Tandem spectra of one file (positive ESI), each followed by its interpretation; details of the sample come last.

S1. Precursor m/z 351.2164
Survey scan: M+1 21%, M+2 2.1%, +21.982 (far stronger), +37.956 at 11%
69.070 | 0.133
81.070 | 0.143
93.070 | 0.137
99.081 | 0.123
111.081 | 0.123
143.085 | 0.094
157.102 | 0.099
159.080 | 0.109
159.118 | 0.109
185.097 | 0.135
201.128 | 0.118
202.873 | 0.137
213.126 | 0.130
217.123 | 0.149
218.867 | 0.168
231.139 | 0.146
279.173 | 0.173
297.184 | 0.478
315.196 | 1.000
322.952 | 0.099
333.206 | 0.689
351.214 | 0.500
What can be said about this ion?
C20H31O5+; most likely C20H30O5 as [M+H]+. No structure assigned. RT = 10.6 min Energy setting: 32.
Fragment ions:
- m/z 69.070 C5H9+
- m/z 81.070 C6H9+
- m/z 93.070 C7H9+
- m/z 99.081 C6H11O+
- m/z 111.081 C7H11O+
- m/z 143.085 C11H11+
- m/z 157.102 C12H13+
- m/z 159.080 C11H11O+
- m/z 159.118 C12H15+
- m/z 185.097 C13H13O+
- m/z 201.128 C14H17O+
- m/z 217.123 C14H17O2+
- m/z 231.139 C15H19O2+
- m/z 297.184 C20H25O2+
- m/z 315.196 C20H27O3+
- m/z 333.206 C20H29O4+
- m/z 351.214 C20H31O5+ (precursor)
Chance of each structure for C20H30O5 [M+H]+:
- 12% 19-hydroxy-PGB2, CC(O)CCCC(O)C=CC1=C(CC=CCCCC(=O)O)C(=O)CC1
- 88% other

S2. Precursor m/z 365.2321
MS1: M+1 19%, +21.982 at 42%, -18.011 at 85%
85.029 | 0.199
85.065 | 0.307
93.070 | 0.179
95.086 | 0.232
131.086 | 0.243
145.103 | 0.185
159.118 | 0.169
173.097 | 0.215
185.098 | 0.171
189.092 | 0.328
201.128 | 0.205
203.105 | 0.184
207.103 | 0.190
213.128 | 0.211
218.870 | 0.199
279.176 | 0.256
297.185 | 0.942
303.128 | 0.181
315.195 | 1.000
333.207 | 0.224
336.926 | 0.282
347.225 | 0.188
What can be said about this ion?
Ion formula C21H33O5+; adduct and structure open. RT = 10.6 min Energy setting: 32.
Fragment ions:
- m/z 85.029 C4H5O2+
- m/z 85.065 C5H9O+
- m/z 93.070 C7H9+
- m/z 95.086 C7H11+
- m/z 131.086 C10H11+
- m/z 159.118 C12H15+
- m/z 201.128 C14H17O+
- m/z 279.176 C20H23O+
- m/z 297.185 C20H25O2+
- m/z 315.195 C20H27O3+
- m/z 333.207 C20H29O4+

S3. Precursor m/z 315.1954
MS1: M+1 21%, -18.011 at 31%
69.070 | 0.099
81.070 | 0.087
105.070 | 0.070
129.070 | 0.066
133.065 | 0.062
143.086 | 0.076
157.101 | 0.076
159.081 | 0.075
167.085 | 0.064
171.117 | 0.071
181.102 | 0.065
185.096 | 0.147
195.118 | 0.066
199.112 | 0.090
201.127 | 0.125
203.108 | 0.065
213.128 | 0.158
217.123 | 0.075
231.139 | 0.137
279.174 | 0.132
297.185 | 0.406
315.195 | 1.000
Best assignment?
Ion formula C20H27O3+; adduct and structure open. RT = 10.6 min Energy setting: 32.
Fragment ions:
- m/z 69.070 C5H9+
- m/z 81.070 C6H9+
- m/z 105.070 C8H9+
- m/z 129.070 C10H9+
- m/z 133.065 C9H9O+
- m/z 143.086 C11H11+
- m/z 157.101 C12H13+
- m/z 159.081 C11H11O+
- m/z 167.085 C13H11+
- m/z 171.117 C13H15+
- m/z 181.102 C14H13+
- m/z 185.096 C13H13O+
- m/z 195.118 C15H15+
- m/z 199.112 C14H15O+
- m/z 201.127 C14H17O+
- m/z 203.108 C13H15O2+
- m/z 213.128 C15H17O+
- m/z 217.123 C14H17O2+
- m/z 231.139 C15H19O2+
- m/z 279.174 C20H23O+
- m/z 297.185 C20H25O2+
- m/z 315.195 C20H27O3+ (precursor)

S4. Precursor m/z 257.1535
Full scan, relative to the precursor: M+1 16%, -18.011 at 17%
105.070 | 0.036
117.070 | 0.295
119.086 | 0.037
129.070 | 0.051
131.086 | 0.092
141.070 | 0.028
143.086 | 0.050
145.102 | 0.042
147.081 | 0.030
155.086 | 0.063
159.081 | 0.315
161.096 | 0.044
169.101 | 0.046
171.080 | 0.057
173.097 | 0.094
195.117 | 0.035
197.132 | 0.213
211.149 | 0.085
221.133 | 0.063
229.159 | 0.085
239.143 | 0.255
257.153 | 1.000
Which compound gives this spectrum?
Ion formula C17H21O2+; adduct and structure open. RT = 10.6 min Energy setting: 32.
Fragment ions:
- m/z 105.070 C8H9+
- m/z 117.070 C9H9+
- m/z 119.086 C9H11+
- m/z 129.070 C10H9+
- m/z 131.086 C10H11+
- m/z 141.070 C11H9+
- m/z 143.086 C11H11+
- m/z 145.102 C11H13+
- m/z 147.081 C10H11O+
- m/z 155.086 C12H11+
- m/z 159.081 C11H11O+
- m/z 161.096 C11H13O+
- m/z 169.101 C13H13+
- m/z 171.080 C12H11O+
- m/z 173.097 C12H13O+
- m/z 195.117 C15H15+
- m/z 197.132 C15H17+
- m/z 211.149 C16H19+
- m/z 221.133 C17H17+
- m/z 229.159 C16H21O+
- m/z 239.143 C17H19O+
- m/z 257.153 C17H21O2+ (precursor)

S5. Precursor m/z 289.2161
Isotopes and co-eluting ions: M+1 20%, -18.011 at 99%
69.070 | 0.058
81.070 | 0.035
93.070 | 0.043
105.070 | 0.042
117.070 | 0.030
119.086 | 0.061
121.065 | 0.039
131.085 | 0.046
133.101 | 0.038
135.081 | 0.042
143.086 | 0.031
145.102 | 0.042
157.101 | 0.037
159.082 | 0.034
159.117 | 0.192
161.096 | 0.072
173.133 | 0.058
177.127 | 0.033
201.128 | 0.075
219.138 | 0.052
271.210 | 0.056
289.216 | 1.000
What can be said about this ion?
Ion formula C19H29O2+; adduct and structure open. RT = 10.6 min Energy setting: 32.
Fragment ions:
- m/z 69.070 C5H9+
- m/z 81.070 C6H9+
- m/z 93.070 C7H9+
- m/z 105.070 C8H9+
- m/z 117.070 C9H9+
- m/z 119.086 C9H11+
- m/z 121.065 C8H9O+
- m/z 131.085 C10H11+
- m/z 133.101 C10H13+
- m/z 135.081 C9H11O+
- m/z 143.086 C11H11+
- m/z 145.102 C11H13+
- m/z 157.101 C12H13+
- m/z 159.082 C11H11O+
- m/z 159.117 C12H15+
- m/z 161.096 C11H13O+
- m/z 173.133 C13H17+
- m/z 177.127 C12H17O+
- m/z 201.128 C14H17O+
- m/z 219.138 C14H19O2+
- m/z 289.216 C19H29O2+ (precursor)

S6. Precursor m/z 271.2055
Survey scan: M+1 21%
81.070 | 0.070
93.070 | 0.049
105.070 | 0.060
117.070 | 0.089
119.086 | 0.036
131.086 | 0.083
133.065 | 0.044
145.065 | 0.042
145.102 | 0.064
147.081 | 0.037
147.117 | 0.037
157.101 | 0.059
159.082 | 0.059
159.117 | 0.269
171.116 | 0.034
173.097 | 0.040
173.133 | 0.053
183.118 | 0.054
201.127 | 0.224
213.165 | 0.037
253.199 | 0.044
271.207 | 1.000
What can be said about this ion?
Ion formula C19H27O+; adduct and structure open. RT = 10.6 min Energy setting: 32.
Fragment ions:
- m/z 81.070 C6H9+
- m/z 93.070 C7H9+
- m/z 105.070 C8H9+
- m/z 117.070 C9H9+
- m/z 119.086 C9H11+
- m/z 131.086 C10H11+
- m/z 133.065 C9H9O+
- m/z 145.065 C10H9O+
- m/z 145.102 C11H13+
- m/z 147.081 C10H11O+
- m/z 147.117 C11H15+
- m/z 157.101 C12H13+
- m/z 159.082 C11H11O+
- m/z 159.117 C12H15+
- m/z 171.116 C13H15+
- m/z 173.097 C12H13O+
- m/z 173.133 C13H17+
- m/z 183.118 C14H15+
- m/z 201.127 C14H17O+
- m/z 213.165 C16H21+
- m/z 271.207 C19H27O+ (precursor)

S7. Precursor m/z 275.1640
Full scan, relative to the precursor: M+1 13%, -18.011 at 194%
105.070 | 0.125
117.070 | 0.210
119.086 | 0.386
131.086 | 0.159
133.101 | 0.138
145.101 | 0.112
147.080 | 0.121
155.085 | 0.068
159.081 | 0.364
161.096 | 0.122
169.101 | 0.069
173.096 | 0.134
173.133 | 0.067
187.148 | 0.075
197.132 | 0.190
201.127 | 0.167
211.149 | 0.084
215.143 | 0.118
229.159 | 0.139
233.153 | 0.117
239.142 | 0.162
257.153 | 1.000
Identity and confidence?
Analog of parthenolide (C=C1C(=O)OC2C1CCC(C)=CCCC1(C)OC21); mass difference +26.0157, +C2H2. 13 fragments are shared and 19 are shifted. Formula C17H22O3, [M+H]+. The link is tentative. RT = 10.6 min Energy setting: 32.
Fragment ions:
- m/z 105.070 C8H9+
- m/z 117.070 C9H9+
- m/z 119.086 C9H11+
- m/z 131.086 C10H11+
- m/z 133.101 C10H13+
- m/z 145.101 C11H13+
- m/z 147.080 C10H11O+
- m/z 155.085 C12H11+
- m/z 159.081 C11H11O+
- m/z 161.096 C11H13O+
- m/z 169.101 C13H13+
- m/z 173.096 C12H13O+
- m/z 173.133 C13H17+
- m/z 187.148 C14H19+
- m/z 197.132 C15H17+
- m/z 201.127 C14H17O+
- m/z 211.149 C16H19+
- m/z 215.143 C15H19O+
- m/z 229.159 C16H21O+
- m/z 257.153 C17H21O2+

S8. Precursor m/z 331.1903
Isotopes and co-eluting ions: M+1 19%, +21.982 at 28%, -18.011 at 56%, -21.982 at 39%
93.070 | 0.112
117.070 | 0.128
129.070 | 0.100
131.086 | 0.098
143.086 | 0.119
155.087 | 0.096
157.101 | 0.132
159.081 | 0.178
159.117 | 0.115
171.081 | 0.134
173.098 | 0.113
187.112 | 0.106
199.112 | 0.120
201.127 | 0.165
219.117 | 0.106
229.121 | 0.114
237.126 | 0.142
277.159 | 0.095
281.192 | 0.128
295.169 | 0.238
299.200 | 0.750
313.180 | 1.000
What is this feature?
Ion formula C20H27O4+; adduct and structure open. RT = 10.6 min Energy setting: 32.
Fragment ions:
- m/z 93.070 C7H9+
- m/z 117.070 C9H9+
- m/z 129.070 C10H9+
- m/z 131.086 C10H11+
- m/z 143.086 C11H11+
- m/z 157.101 C12H13+
- m/z 159.081 C11H11O+
- m/z 159.117 C12H15+
- m/z 171.081 C12H11O+
- m/z 187.112 C13H15O+
- m/z 199.112 C14H15O+
- m/z 201.127 C14H17O+
- m/z 219.117 C17H15+
- m/z 277.159 C20H21O+
- m/z 295.169 C20H23O2+
- m/z 313.180 C20H25O3+

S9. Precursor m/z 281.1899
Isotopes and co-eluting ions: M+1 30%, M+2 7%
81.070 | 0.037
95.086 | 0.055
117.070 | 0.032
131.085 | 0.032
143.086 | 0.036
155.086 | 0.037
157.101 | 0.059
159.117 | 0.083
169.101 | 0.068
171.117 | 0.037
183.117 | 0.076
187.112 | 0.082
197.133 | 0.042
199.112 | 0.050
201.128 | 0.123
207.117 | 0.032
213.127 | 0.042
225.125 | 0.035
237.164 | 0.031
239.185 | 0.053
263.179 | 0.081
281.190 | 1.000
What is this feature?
Ion formula C20H25O+; adduct and structure open. RT = 10.6 min Energy setting: 32.
Fragment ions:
- m/z 81.070 C6H9+
- m/z 95.086 C7H11+
- m/z 117.070 C9H9+
- m/z 131.085 C10H11+
- m/z 143.086 C11H11+
- m/z 155.086 C12H11+
- m/z 157.101 C12H13+
- m/z 159.117 C12H15+
- m/z 169.101 C13H13+
- m/z 171.117 C13H15+
- m/z 183.117 C14H15+
- m/z 187.112 C13H15O+
- m/z 197.133 C15H17+
- m/z 199.112 C14H15O+
- m/z 201.128 C14H17O+
- m/z 207.117 C16H15+
- m/z 213.127 C15H17O+
- m/z 237.164 C18H21+
- m/z 263.179 C20H23+
- m/z 281.190 C20H25O+ (precursor)

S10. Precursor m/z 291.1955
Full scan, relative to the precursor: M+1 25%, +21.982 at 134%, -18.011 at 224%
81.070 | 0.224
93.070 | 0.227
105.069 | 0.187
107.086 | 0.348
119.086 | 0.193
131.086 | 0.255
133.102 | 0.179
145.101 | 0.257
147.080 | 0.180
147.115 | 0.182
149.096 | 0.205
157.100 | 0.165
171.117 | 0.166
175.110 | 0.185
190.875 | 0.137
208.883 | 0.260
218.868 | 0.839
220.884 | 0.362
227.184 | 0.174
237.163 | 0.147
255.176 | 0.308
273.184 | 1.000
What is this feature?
Ion formula C18H27O3+; adduct and structure open. RT = 10.6 min Energy setting: 32.
Fragment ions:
- m/z 81.070 C6H9+
- m/z 93.070 C7H9+
- m/z 105.069 C8H9+
- m/z 107.086 C8H11+
- m/z 119.086 C9H11+
- m/z 131.086 C10H11+
- m/z 145.101 C11H13+
- m/z 147.080 C10H11O+
- m/z 149.096 C10H13O+
- m/z 171.117 C13H15+
- m/z 237.163 C18H21+
- m/z 273.184 C18H25O2+

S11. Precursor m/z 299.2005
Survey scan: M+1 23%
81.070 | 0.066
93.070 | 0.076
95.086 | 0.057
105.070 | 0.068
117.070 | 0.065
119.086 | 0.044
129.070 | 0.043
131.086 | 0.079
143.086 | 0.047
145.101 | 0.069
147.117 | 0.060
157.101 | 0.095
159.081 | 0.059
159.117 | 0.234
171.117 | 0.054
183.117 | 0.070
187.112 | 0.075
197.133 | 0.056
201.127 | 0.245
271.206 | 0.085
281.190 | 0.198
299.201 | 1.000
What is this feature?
Ion formula C20H27O2+; adduct and structure open. RT = 10.6 min Energy setting: 32.
Fragment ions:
- m/z 81.070 C6H9+
- m/z 93.070 C7H9+
- m/z 95.086 C7H11+
- m/z 105.070 C8H9+
- m/z 117.070 C9H9+
- m/z 119.086 C9H11+
- m/z 129.070 C10H9+
- m/z 131.086 C10H11+
- m/z 143.086 C11H11+
- m/z 145.101 C11H13+
- m/z 147.117 C11H15+
- m/z 157.101 C12H13+
- m/z 159.081 C11H11O+
- m/z 159.117 C12H15+
- m/z 171.117 C13H15+
- m/z 183.117 C14H15+
- m/z 187.112 C13H15O+
- m/z 197.133 C15H17+
- m/z 201.127 C14H17O+
- m/z 271.206 C19H27O+
- m/z 281.190 C20H25O+
- m/z 299.201 C20H27O2+ (precursor)

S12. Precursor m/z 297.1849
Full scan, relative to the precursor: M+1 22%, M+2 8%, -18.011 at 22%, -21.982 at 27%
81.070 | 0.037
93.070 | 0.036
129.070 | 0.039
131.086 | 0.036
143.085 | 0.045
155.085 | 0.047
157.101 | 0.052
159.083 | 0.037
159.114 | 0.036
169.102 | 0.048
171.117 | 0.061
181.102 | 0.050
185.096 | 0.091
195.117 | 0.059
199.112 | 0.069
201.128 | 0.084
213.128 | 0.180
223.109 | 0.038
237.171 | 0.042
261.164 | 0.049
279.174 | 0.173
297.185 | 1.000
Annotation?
Ion formula C20H25O2+; adduct and structure open. RT = 10.6 min Energy setting: 32.
Fragment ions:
- m/z 81.070 C6H9+
- m/z 93.070 C7H9+
- m/z 129.070 C10H9+
- m/z 131.086 C10H11+
- m/z 143.085 C11H11+
- m/z 155.085 C12H11+
- m/z 157.101 C12H13+
- m/z 169.102 C13H13+
- m/z 171.117 C13H15+
- m/z 185.096 C13H13O+
- m/z 195.117 C15H15+
- m/z 199.112 C14H15O+
- m/z 201.128 C14H17O+
- m/z 213.128 C15H17O+
- m/z 261.164 C20H21+
- m/z 279.174 C20H23O+
- m/z 297.185 C20H25O2+ (precursor)

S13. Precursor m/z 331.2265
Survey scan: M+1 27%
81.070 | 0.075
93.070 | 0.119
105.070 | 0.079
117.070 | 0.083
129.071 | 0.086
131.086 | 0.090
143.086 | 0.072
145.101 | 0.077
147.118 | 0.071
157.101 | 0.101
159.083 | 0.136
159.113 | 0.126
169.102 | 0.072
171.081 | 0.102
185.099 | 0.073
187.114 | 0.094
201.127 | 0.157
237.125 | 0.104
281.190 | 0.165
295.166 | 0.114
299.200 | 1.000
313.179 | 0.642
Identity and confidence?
Ion formula C21H31O3+; adduct and structure open. RT = 10.7 min Energy setting: 32.
Fragment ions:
- m/z 81.070 C6H9+
- m/z 93.070 C7H9+
- m/z 105.070 C8H9+
- m/z 117.070 C9H9+
- m/z 129.071 C10H9+
- m/z 131.086 C10H11+
- m/z 143.086 C11H11+
- m/z 145.101 C11H13+
- m/z 147.118 C11H15+
- m/z 157.101 C12H13+
- m/z 169.102 C13H13+
- m/z 171.081 C12H11O+
- m/z 201.127 C14H17O+
- m/z 281.190 C20H25O+
- m/z 299.200 C20H27O2+

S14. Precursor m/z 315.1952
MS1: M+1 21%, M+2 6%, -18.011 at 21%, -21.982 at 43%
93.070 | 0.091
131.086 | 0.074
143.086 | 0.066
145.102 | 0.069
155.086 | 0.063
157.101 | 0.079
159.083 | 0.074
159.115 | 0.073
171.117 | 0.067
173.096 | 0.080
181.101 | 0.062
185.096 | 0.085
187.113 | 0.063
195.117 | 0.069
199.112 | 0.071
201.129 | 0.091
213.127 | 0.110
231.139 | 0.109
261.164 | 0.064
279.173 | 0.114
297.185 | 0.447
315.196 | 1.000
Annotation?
Ion formula C20H27O3+; adduct and structure open. RT = 10.7 min Energy setting: 32.
Fragment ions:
- m/z 93.070 C7H9+
- m/z 131.086 C10H11+
- m/z 143.086 C11H11+
- m/z 145.102 C11H13+
- m/z 155.086 C12H11+
- m/z 157.101 C12H13+
- m/z 171.117 C13H15+
- m/z 173.096 C12H13O+
- m/z 181.101 C14H13+
- m/z 185.096 C13H13O+
- m/z 187.113 C13H15O+
- m/z 195.117 C15H15+
- m/z 199.112 C14H15O+
- m/z 201.129 C14H17O+
- m/z 213.127 C15H17O+
- m/z 231.139 C15H19O2+
- m/z 261.164 C20H21+
- m/z 297.185 C20H25O2+
- m/z 315.196 C20H27O3+ (precursor)

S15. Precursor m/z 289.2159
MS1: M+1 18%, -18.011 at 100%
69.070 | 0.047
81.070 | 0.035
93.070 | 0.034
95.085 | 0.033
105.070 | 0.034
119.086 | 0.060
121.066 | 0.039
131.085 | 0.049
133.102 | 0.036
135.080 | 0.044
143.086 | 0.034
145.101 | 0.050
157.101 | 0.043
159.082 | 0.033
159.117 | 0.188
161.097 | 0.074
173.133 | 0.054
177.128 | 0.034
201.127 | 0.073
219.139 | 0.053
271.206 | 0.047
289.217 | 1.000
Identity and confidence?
Ion formula C19H29O2+; adduct and structure open. RT = 10.7 min Energy setting: 32.
Fragment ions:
- m/z 69.070 C5H9+
- m/z 81.070 C6H9+
- m/z 93.070 C7H9+
- m/z 95.085 C7H11+
- m/z 105.070 C8H9+
- m/z 119.086 C9H11+
- m/z 121.066 C8H9O+
- m/z 131.085 C10H11+
- m/z 133.102 C10H13+
- m/z 135.080 C9H11O+
- m/z 143.086 C11H11+
- m/z 145.101 C11H13+
- m/z 157.101 C12H13+
- m/z 159.117 C12H15+
- m/z 161.097 C11H13O+
- m/z 173.133 C13H17+
- m/z 177.128 C12H17O+
- m/z 201.127 C14H17O+
- m/z 219.139 C14H19O2+
- m/z 271.206 C19H27O+
- m/z 289.217 C19H29O2+ (precursor)

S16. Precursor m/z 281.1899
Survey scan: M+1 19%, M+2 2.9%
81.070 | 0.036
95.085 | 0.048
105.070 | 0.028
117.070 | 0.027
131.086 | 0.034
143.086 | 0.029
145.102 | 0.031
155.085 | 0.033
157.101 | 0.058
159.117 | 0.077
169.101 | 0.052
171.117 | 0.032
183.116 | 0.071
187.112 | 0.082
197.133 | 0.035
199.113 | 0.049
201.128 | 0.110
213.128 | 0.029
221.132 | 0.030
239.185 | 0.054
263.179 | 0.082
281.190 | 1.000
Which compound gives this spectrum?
Ion formula C20H25O+; adduct and structure open. RT = 10.7 min Energy setting: 32.
Fragment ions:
- m/z 81.070 C6H9+
- m/z 95.085 C7H11+
- m/z 105.070 C8H9+
- m/z 117.070 C9H9+
- m/z 131.086 C10H11+
- m/z 143.086 C11H11+
- m/z 145.102 C11H13+
- m/z 155.085 C12H11+
- m/z 157.101 C12H13+
- m/z 159.117 C12H15+
- m/z 169.101 C13H13+
- m/z 171.117 C13H15+
- m/z 183.116 C14H15+
- m/z 187.112 C13H15O+
- m/z 197.133 C15H17+
- m/z 201.128 C14H17O+
- m/z 213.128 C15H17O+
- m/z 221.132 C17H17+
- m/z 263.179 C20H23+
- m/z 281.190 C20H25O+ (precursor)

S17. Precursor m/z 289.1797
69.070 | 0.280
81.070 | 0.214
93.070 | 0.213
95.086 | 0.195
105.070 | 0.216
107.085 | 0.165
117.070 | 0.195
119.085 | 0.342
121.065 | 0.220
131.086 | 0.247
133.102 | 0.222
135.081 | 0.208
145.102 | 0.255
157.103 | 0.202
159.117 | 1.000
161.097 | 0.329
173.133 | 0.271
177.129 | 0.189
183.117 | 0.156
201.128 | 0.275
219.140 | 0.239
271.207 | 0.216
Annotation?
Ion formula C18H25O3+; adduct and structure open. RT = 10.7 min Energy setting: 32.
Fragment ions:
- m/z 69.070 C5H9+
- m/z 81.070 C6H9+
- m/z 93.070 C7H9+
- m/z 95.086 C7H11+
- m/z 105.070 C8H9+
- m/z 107.085 C8H11+
- m/z 117.070 C9H9+
- m/z 119.085 C9H11+
- m/z 121.065 C8H9O+
- m/z 131.086 C10H11+
- m/z 133.102 C10H13+
- m/z 135.081 C9H11O+
- m/z 145.102 C11H13+
- m/z 159.117 C12H15+
- m/z 173.133 C13H17+
- m/z 183.117 C14H15+
- m/z 201.128 C14H17O+

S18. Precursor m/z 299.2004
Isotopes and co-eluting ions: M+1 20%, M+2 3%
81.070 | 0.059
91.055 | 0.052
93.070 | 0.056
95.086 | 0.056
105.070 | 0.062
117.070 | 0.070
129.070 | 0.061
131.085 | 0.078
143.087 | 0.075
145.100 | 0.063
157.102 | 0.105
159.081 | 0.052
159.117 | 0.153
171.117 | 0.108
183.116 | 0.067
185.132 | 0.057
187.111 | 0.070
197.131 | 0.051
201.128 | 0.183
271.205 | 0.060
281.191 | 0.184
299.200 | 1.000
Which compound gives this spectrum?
Ion formula C20H27O2+; adduct and structure open. RT = 10.7 min Energy setting: 32.
Fragment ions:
- m/z 81.070 C6H9+
- m/z 91.055 C7H7+
- m/z 93.070 C7H9+
- m/z 95.086 C7H11+
- m/z 105.070 C8H9+
- m/z 117.070 C9H9+
- m/z 129.070 C10H9+
- m/z 131.085 C10H11+
- m/z 143.087 C11H11+
- m/z 157.102 C12H13+
- m/z 159.081 C11H11O+
- m/z 159.117 C12H15+
- m/z 171.117 C13H15+
- m/z 185.132 C14H17+
- m/z 187.111 C13H15O+
- m/z 201.128 C14H17O+
- m/z 281.191 C20H25O+
- m/z 299.200 C20H27O2+ (precursor)

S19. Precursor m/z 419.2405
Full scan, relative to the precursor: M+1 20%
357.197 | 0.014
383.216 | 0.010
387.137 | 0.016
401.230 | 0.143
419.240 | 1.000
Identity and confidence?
C22H36NaO6+; most likely C22H36O6 as [M+Na]+. No structure assigned. Class: Fatty Acyls. RT = 10.7 min Energy setting: 32.
Fragment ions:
- m/z 401.230 C22H34NaO5+
- m/z 419.240 C22H36NaO6+ (precursor)
Chance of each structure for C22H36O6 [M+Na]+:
- 11% CCCCCC1(C=CC2C(O)CC(O)C2CC=CCCCC(=O)O)OCCO1
- 6% CC(O)CCC(C)(C)C(O)C=CC1C(O)CC(=O)C1CC=CCCCC(=O)O
- 5% 16,16-dimethyl-6-keto Prostaglandin E1, CCCCC(C)(C)C(O)C=CC1C(O)CC(=O)C1CC(=O)CCCCC(=O)O
- 3% CCCCCC(O)C=CC1C(O)CC(=O)C1CC=CCCCC(=O)OCCO (in silico)
- 75% other

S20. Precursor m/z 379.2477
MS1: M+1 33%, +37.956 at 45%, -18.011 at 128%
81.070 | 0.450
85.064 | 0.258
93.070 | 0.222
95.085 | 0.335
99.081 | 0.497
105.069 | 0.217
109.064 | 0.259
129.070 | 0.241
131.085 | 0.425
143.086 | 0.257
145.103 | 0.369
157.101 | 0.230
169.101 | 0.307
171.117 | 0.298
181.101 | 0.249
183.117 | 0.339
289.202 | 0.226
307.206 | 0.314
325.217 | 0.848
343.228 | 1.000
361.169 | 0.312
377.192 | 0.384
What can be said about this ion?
Ion formula C22H35O5+; adduct and structure open. RT = 10.7 min Energy setting: 32.
Fragment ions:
- m/z 81.070 C6H9+
- m/z 85.064 C5H9O+
- m/z 93.070 C7H9+
- m/z 95.085 C7H11+
- m/z 99.081 C6H11O+
- m/z 105.069 C8H9+
- m/z 109.064 C7H9O+
- m/z 129.070 C10H9+
- m/z 131.085 C10H11+
- m/z 143.086 C11H11+
- m/z 157.101 C12H13+
- m/z 169.101 C13H13+
- m/z 171.117 C13H15+
- m/z 181.101 C14H13+
- m/z 183.117 C14H15+
- m/z 307.206 C22H27O+
- m/z 325.217 C22H29O2+
- m/z 343.228 C22H31O3+

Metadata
Organism or sample type: Homo sapiens
Mass spectrometer: Thermo Q Exactive HF-X Orbitrap
Clinical group: normal semen quality
Material: seminal plasma
Birth outcome: Live birth
Sample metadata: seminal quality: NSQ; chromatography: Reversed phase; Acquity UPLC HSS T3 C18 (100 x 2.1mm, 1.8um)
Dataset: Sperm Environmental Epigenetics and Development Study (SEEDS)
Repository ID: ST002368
